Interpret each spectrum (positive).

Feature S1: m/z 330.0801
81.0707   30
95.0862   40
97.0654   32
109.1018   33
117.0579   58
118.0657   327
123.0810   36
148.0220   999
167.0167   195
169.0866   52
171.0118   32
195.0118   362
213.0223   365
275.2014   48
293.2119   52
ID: Likely formula C17H15NO4S ([M+H]+, ion C17H16NO4S+). (p = 0.99). Retention time: 13.5 min.
Annotated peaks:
- 118.0657 = C8H8N+
- 148.0220 = C8H6NS+
- 167.0167 = C8H7O2S+
- 195.0118 = C9H7O3S+
- 213.0223 = C9H9O4S+

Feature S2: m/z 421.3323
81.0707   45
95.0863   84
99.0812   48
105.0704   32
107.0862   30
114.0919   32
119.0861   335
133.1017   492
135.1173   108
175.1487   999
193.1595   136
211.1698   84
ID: Ion formula C26H45O4+; adduct and structure open. (p = 1.00). Retention time: 13.5 min.
Annotated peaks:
- 81.0707 = C6H9+
- 95.0863 = C7H11+
- 99.0812 = C6H11O+
- 119.0861 = C9H11+
- 133.1017 = C10H13+
- 135.1173 = C10H15+
- 175.1487 = C13H19+
- 193.1595 = C13H21O+
- 211.1698 = C13H23O2+

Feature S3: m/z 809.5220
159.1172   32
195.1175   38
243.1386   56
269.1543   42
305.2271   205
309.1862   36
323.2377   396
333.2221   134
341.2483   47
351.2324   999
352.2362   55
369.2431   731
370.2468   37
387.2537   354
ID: Ion formula C48H73O10+; adduct and structure open. Class: Steroids and steroid derivatives. (p = 0.99). Retention time: 13.7 min.
Annotated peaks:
- 243.1386 = C16H19O2+
- 269.1543 = C18H21O2+
- 305.2271 = C23H29+
- 323.2377 = C23H31O+
- 333.2221 = C24H29O+
- 341.2483 = C23H33O2+
- 351.2324 = C24H31O2+
- 369.2431 = C24H33O3+
- 387.2537 = C24H35O4+

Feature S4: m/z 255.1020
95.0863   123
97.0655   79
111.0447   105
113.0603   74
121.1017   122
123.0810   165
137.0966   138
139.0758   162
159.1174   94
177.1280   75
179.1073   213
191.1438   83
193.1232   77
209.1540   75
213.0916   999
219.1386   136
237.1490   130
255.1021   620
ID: Ion formula C16H15O3+; adduct and structure open. (p = 0.95). Retention time: 13.7 min.
Annotated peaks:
- 97.0655 = C6H9O+
- 111.0447 = C6H7O2+
- 113.0603 = C6H9O2+
- 123.0810 = C8H11O+
- 139.0758 = C8H11O2+
- 213.0916 = C14H13O2+
- 255.1021 = C16H15O3+ precursor

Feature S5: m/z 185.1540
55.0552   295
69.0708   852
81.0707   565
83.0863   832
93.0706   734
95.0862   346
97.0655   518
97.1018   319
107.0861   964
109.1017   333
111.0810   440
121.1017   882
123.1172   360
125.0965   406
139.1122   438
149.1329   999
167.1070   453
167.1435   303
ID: Level 3: C11H20O2 | [M+H]+ | delta-Undecalactone or isomer | CCCCCCC1CCCC(=O)O1 The spectrum does not separate it from gamma-Undecalactone (CCCCCCCC1CCC(=O)O1). Compound class: Organoheterocyclic compounds / Lactones. Retention time: 13.7 min.
Annotated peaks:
- 81.0707 = C6H9+
- 83.0863 = C6H11+
- 93.0706 = C7H9+
- 95.0862 = C7H11+
- 97.0655 = C6H9O+
- 107.0861 = C8H11+
- 109.1017 = C8H13+
- 111.0810 = C7H11O+
- 121.1017 = C9H13+
- 123.1172 = C9H15+
- 125.0965 = C8H13O+
- 149.1329 = C11H17+
- 167.1435 = C11H19O+

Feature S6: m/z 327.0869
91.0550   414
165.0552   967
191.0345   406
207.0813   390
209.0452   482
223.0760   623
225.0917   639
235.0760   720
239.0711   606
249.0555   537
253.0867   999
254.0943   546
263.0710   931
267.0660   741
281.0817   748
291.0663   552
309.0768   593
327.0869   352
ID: Ion formula C18H15O6+; adduct and structure open. (p = 0.99). Retention time: 13.7 min.
Annotated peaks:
- 91.0550 = C7H7+
- 165.0552 = C9H9O3+
- 191.0345 = C10H7O4+
- 207.0813 = C15H11O+
- 209.0452 = C10H9O5+
- 223.0760 = C15H11O2+
- 225.0917 = C15H13O2+
- 235.0760 = C16H11O2+
- 239.0711 = C15H11O3+
- 249.0555 = C16H9O3+
- 253.0867 = C16H13O3+
- 254.0943 = C16H14O3+•
- 263.0710 = C17H11O3+
- 267.0660 = C16H11O4+
- 281.0817 = C17H13O4+
- 291.0663 = C18H11O4+
- 309.0768 = C18H13O5+
- 327.0869 = C18H15O6+ precursor

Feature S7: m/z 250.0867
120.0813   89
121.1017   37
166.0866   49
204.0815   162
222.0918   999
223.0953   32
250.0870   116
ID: Likely formula C16H11NO2 ([M+H]+, ion C16H12NO2+). (p = 0.99). Retention time: 13.7 min.
Annotated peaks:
- 204.0815 = C15H10N+
- 222.0918 = C15H12NO+
- 250.0870 = C16H12NO2+ precursor

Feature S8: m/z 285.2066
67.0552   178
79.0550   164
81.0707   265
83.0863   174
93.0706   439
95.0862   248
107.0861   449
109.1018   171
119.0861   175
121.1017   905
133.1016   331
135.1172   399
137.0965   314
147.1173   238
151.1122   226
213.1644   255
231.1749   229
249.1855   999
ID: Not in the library, but it fragments like 8-hydroxy-8-(3-octyloxiran-2-yl)octanoic acid (CCCCCCCCC1OC1C(O)CCCCCCC(=O)O) offset by -30.0470 = -C2H6. 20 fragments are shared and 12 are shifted. Likely C16H28O4, observed as [M+H]+. The formula is firmer than the structure. Retention time: 13.8 min.
Annotated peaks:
- 67.0552 = C5H7+
- 79.0550 = C6H7+
- 81.0707 = C6H9+
- 83.0863 = C6H11+
- 93.0706 = C7H9+
- 95.0862 = C7H11+
- 107.0861 = C8H11+
- 109.1018 = C8H13+
- 119.0861 = C9H11+
- 121.1017 = C9H13+
- 135.1172 = C10H15+
- 137.0965 = C9H13O+
- 147.1173 = C11H15+
- 151.1122 = C10H15O+
- 213.1644 = C16H21+
- 231.1749 = C16H23O+
- 249.1855 = C16H25O2+

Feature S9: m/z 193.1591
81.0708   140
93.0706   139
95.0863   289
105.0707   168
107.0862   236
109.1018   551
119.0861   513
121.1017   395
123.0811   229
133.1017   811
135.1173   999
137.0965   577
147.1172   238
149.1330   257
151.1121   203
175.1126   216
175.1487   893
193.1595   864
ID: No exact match. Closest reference: b-Caryophyllene oxide, C=C1CCC2OC2(C)CCC2C1CC2(C)C ([M+H]+ 221.1900), shifted by -28.0313 (-C2H4). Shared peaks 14, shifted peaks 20. Formula C13H20O, [M+H]+. The link is tentative. Retention time: 14.0 min.
Annotated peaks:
- 81.0708 = C6H9+
- 93.0706 = C7H9+
- 95.0863 = C7H11+
- 105.0707 = C8H9+
- 107.0862 = C8H11+
- 109.1018 = C8H13+
- 119.0861 = C9H11+
- 121.1017 = C9H13+
- 123.0811 = C8H11O+
- 133.1017 = C10H13+
- 135.1173 = C10H15+
- 137.0965 = C9H13O+
- 147.1172 = C11H15+
- 149.1330 = C11H17+
- 151.1121 = C10H15O+
- 175.1487 = C13H19+
- 193.1595 = C13H21O+ precursor

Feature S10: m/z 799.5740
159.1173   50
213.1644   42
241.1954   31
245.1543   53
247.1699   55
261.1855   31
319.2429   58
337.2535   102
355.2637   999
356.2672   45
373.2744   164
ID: Ion formula C48H79O9+; adduct and structure open. This ion alone may not settle the call. (p = 0.92). Retention time: 14.0 min.
Annotated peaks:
- 159.1173 = C12H15+
- 213.1644 = C16H21+
- 245.1543 = C16H21O2+
- 247.1699 = C16H23O2+
- 319.2429 = C24H31+
- 337.2535 = C24H33O+
- 355.2637 = C24H35O2+
- 373.2744 = C24H37O3+

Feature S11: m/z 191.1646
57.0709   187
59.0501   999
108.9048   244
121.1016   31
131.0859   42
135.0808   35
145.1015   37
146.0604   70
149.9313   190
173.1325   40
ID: Likely formula C10H22O3 ([M+H]+, ion C10H23O3+). Class: Organooxygen compounds. (p = 0.96). Retention time: 14.0 min.
Annotated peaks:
- 57.0709 = C4H9+
- 59.0501 = C3H7O+

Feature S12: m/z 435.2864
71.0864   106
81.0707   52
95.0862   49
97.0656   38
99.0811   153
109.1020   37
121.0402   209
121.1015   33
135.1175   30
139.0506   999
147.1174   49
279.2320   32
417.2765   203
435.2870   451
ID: Formula only (level 4): ion C24H39N2O5+; adduct uncertain. Retention time: 14.0 min.
Annotated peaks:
- 71.0864 = C5H11+
- 81.0707 = C6H9+
- 95.0862 = C7H11+
- 99.0811 = C6H11O+
- 121.0402 = C6H5N2O+
- 139.0506 = C6H7N2O2+
- 147.1174 = C11H15+
- 417.2765 = C24H37N2O4+
- 435.2870 = C24H39N2O5+ precursor

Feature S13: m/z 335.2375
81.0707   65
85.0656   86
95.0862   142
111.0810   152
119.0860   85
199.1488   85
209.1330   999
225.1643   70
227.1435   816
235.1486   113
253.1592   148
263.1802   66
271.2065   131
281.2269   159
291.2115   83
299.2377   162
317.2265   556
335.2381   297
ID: Best ion formula, uncertain: C24H31O+. (p = 0.85). Retention time: 14.1 min.
Annotated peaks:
- 81.0707 = C6H9+
- 85.0656 = C5H9O+
- 95.0862 = C7H11+
- 111.0810 = C7H11O+
- 119.0860 = C9H11+
- 199.1488 = C15H19+
- 209.1330 = C16H17+
- 225.1643 = C17H21+
- 227.1435 = C16H19O+
- 235.1486 = C18H19+
- 253.1592 = C18H21O+
- 263.1802 = C20H23+
- 271.2065 = C19H27O+
- 281.2269 = C21H29+
- 291.2115 = C22H27+
- 317.2265 = C24H29+
- 335.2381 = C24H31O+ precursor

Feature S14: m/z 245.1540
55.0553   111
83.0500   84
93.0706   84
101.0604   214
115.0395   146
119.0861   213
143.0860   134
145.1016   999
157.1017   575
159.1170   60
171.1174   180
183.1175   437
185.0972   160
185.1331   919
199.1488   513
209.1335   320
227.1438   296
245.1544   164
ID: Ion formula C16H21O2+; adduct and structure open. (p = 0.99). Retention time: 14.1 min.
Annotated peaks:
- 55.0553 = C4H7+
- 83.0500 = C5H7O+
- 93.0706 = C7H9+
- 101.0604 = C5H9O2+
- 119.0861 = C9H11+
- 143.0860 = C11H11+
- 145.1016 = C11H13+
- 157.1017 = C12H13+
- 159.1170 = C12H15+
- 171.1174 = C13H15+
- 183.1175 = C14H15+
- 185.0972 = C13H13O+
- 185.1331 = C14H17+
- 199.1488 = C15H19+
- 209.1335 = C16H17+
- 227.1438 = C16H19O+
- 245.1544 = C16H21O2+ precursor

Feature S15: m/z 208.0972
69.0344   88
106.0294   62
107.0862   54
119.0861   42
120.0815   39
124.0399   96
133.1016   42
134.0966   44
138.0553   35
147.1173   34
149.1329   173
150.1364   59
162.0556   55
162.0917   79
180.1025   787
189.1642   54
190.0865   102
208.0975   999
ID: Likely formula C11H13NO3 ([M+H]+, ion C11H14NO3+). (p = 0.80). Retention time: 14.2 min.
Annotated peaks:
- 69.0344 = C4H5O+
- 106.0294 = C6H4NO+
- 107.0862 = C8H11+
- 119.0861 = C9H11+
- 120.0815 = C8H10N+
- 124.0399 = C6H6NO2+
- 133.1016 = C10H13+
- 134.0966 = C9H12N+
- 138.0553 = C7H8NO2+
- 162.0556 = C9H8NO2+
- 162.0917 = C10H12NO+
- 180.1025 = C10H14NO2+
- 190.0865 = C11H12NO2+
- 208.0975 = C11H14NO3+ precursor

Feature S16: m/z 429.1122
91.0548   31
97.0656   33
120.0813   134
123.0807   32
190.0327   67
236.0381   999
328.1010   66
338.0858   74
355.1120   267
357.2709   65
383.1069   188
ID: Likely formula C21H20N2O6S ([M+H]+, ion C21H21N2O6S+). Class: Carboxylic acids and derivatives. (p = 0.95). Retention time: 14.3 min.
Annotated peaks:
- 120.0813 = C8H10N+
- 190.0327 = C10H8NOS+
- 236.0381 = C11H10NO3S+
- 328.1010 = C18H18NO3S+
- 338.0858 = C19H16NO3S+
- 355.1120 = C19H19N2O3S+
- 383.1069 = C20H19N2O4S+

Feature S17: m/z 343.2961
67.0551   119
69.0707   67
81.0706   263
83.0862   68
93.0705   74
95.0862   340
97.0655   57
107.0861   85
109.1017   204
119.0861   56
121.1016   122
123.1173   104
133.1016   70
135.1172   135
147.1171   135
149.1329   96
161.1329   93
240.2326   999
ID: Ion formula C19H39N2O3+; adduct and structure open. (p = 1.00). Retention time: 14.3 min.
Annotated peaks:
- 67.0551 = C5H7+
- 69.0707 = C5H9+
- 81.0706 = C6H9+
- 83.0862 = C6H11+
- 93.0705 = C7H9+
- 95.0862 = C7H11+
- 97.0655 = C6H9O+
- 107.0861 = C8H11+
- 109.1017 = C8H13+
- 119.0861 = C9H11+
- 121.1016 = C9H13+
- 123.1173 = C9H15+
- 133.1016 = C10H13+
- 135.1172 = C10H15+
- 147.1171 = C11H15+
- 149.1329 = C11H17+
- 161.1329 = C12H17+
- 240.2326 = C15H30NO+

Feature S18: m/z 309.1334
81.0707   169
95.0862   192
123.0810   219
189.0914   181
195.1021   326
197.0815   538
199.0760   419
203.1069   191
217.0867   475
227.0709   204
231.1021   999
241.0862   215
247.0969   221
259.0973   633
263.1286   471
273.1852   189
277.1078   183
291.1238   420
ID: Likely formula C16H20O6 ([M+H]+, ion C16H21O6+). (p = 0.83). Retention time: 14.4 min.
Candidates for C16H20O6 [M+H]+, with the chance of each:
- COC1=C(OC)C(=O)C(CC=C(C)CCC(=O)O)=C(C)C1=O, p=0.10
- COC1=C(OC)C(=O)C(CCC2(C)CCC(=O)O2)=C(C)C1=O, p=0.07
- COCC12C(=O)C(OC)=CC(=O)C1CC=C(C)C2CC(=O)O, p=0.05
- none of these, p=0.78
Annotated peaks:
- 81.0707 = C6H9+
- 95.0862 = C7H11+
- 123.0810 = C8H11O+
- 189.0914 = C12H13O2+
- 195.1021 = C11H15O3+
- 197.0815 = C10H13O4+
- 199.0760 = C13H11O2+
- 203.1069 = C13H15O2+
- 217.0867 = C13H13O3+
- 227.0709 = C14H11O3+
- 231.1021 = C14H15O3+
- 241.0862 = C15H13O3+
- 247.0969 = C14H15O4+
- 259.0973 = C15H15O4+
- 263.1286 = C15H19O4+
- 277.1078 = C15H17O5+
- 291.1238 = C16H19O5+

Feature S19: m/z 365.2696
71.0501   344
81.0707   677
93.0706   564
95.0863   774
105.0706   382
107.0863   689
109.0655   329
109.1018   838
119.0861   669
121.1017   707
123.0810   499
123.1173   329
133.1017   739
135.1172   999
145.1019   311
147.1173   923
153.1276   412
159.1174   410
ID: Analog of 5-(1,2,4a,5-tetramethyl-7-oxo-3,4,8,8a-tetrahydro-2H-naphthalen-1-yl)-3-methylpentanoic acid (CC1=CC(=O)CC2C1(C)CCC(C)C2(C)CCC(C)CC(=O)O); mass difference +44.0262, +C2H4O. 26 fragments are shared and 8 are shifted. Likely C22H36O4, observed as [M+H]+. The formula is firmer than the structure. Retention time: 14.5 min.
Annotated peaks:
- 81.0707 = C6H9+
- 93.0706 = C7H9+
- 95.0863 = C7H11+
- 105.0706 = C8H9+
- 107.0863 = C8H11+
- 109.0655 = C7H9O+
- 109.1018 = C8H13+
- 119.0861 = C9H11+
- 121.1017 = C9H13+
- 123.0810 = C8H11O+
- 123.1173 = C9H15+
- 133.1017 = C10H13+
- 135.1172 = C10H15+
- 145.1019 = C11H13+
- 147.1173 = C11H15+
- 153.1276 = C10H17O+
- 159.1174 = C12H15+

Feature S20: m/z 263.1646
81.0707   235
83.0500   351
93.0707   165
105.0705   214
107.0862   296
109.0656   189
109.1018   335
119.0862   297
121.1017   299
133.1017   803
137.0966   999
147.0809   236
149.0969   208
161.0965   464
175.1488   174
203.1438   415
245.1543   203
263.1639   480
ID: Level 3: related to the [M+H-H2O]+ ion of Walleminone, C=C1CC(O)C(O)C(C)C(=O)CC2C1CC2(C)C, with +CO (+27.9949 Da). (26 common, 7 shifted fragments) That gives C16H23O3+. The formula is firmer than the structure. Retention time: 14.5 min.
Annotated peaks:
- 81.0707 = C6H9+
- 83.0500 = C5H7O+
- 93.0707 = C7H9+
- 105.0705 = C8H9+
- 107.0862 = C8H11+
- 109.0656 = C7H9O+
- 109.1018 = C8H13+
- 119.0862 = C9H11+
- 121.1017 = C9H13+
- 133.1017 = C10H13+
- 137.0966 = C9H13O+
- 147.0809 = C10H11O+
- 149.0969 = C10H13O+
- 161.0965 = C11H13O+
- 175.1488 = C13H19+
- 203.1438 = C14H19O+
- 245.1543 = C16H21O2+
- 263.1639 = C16H23O3+ precursor

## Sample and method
Organism: Mus musculus
MS platform: Q-Exactive
Study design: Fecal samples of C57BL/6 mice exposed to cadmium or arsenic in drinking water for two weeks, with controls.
Run details: method: nanoLC Q-Exactive positive DDA; material: feces; medium: drinking water; strain: C57BL/6; time: 2 weeks exposure
Study: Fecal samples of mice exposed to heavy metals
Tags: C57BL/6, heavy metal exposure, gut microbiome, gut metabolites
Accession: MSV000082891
